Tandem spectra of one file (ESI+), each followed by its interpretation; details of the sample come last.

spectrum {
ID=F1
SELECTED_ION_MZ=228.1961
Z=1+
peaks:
mz=79.054 int=0.05 C6H7+, mz=81.070 int=0.41 C6H9+, mz=83.086 int=0.37 C6H11+, mz=85.065 int=0.06 C5H9O+,
mz=91.054 int=0.05 C7H7+, mz=93.070 int=0.13 C7H9+, mz=95.086 int=1.00 C7H11+, mz=97.065 int=0.09 C6H9O+,
mz=97.101 int=0.26 C7H13+, mz=105.070 int=0.07 C8H9+, mz=107.086 int=0.08 C8H11+, mz=109.101 int=0.64 C8H13+,
mz=111.080 int=0.10 C7H11O+, mz=119.086 int=0.18 C9H11+, mz=121.101 int=0.06 C9H13+, mz=123.080 int=0.05 C8H11O+,
mz=123.117 int=0.09 C9H15+, mz=133.101 int=0.22 C10H13+, mz=135.117 int=0.07 C10H15+, mz=137.096 int=0.08,
mz=147.117 int=0.12 C11H15+, mz=149.133 int=0.08 C11H17+, mz=151.112 int=0.04, mz=151.148 int=0.12 C11H19+,
mz=175.148 int=0.67 C13H19+, mz=193.159 int=0.26 C13H21O+, mz=211.169 int=0.09 C13H23O2+, mz=228.196 int=0.12 precursor
}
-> The ion is C13H26NO2+. Likely class: Fatty Acyls. (p = 1.00). RT 11.4 min.

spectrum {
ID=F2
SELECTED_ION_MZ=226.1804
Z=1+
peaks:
mz=79.054 int=0.25 C6H7+, mz=81.070 int=0.96 C6H9+, mz=83.086 int=0.21 C6H11+, mz=91.054 int=0.18 C7H7+,
mz=93.070 int=0.44 C7H9+, mz=95.086 int=0.92 C7H11+, mz=97.065 int=0.16 C6H9O+, mz=97.101 int=0.09 C7H13+,
mz=105.070 int=0.11 C8H9+, mz=107.086 int=0.68 C8H11+, mz=109.065 int=0.08, mz=109.101 int=0.16 C8H13+,
mz=111.081 int=0.13 C7H11O+, mz=117.070 int=0.10 C9H9+, mz=119.085 int=0.08 C9H11+, mz=121.101 int=0.30 C9H13+,
mz=131.086 int=0.56 C10H11+, mz=135.117 int=0.08 C10H15+, mz=144.138 int=0.21, mz=145.101 int=0.11 C11H13+,
mz=147.117 int=0.21 C11H15+, mz=149.133 int=0.26 C11H17+, mz=163.148 int=0.34 C12H19+, mz=173.133 int=1.00 C13H17+,
mz=180.175 int=0.13 C12H22N+, mz=191.143 int=0.24 C13H19O+, mz=209.154 int=0.24 C13H21O2+, mz=226.181 int=0.36 precursor
}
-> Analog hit: Brassylic acid | O=C(O)CCCCCCCCCCCC(=O)O | [M+H-H2O]+ | delta -0.9840 | +HN -O. That gives C13H24NO2+. Most simply O replaced by NH (such as acid to amide), position undetermined. The link is tentative. RT 11.4 min.

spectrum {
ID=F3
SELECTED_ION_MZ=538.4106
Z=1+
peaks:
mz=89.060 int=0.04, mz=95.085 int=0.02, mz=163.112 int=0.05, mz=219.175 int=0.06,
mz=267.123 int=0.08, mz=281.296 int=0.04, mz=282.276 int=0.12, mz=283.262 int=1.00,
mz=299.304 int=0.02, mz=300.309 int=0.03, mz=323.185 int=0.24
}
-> Not annotated. RT 11.4 min.

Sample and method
Source given for the study: environmental samples
Acquired on: Q Exactive
Run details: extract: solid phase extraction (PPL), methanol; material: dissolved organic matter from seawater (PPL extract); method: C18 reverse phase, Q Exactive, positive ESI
Dataset: Lab ETNP 2017 and 2018
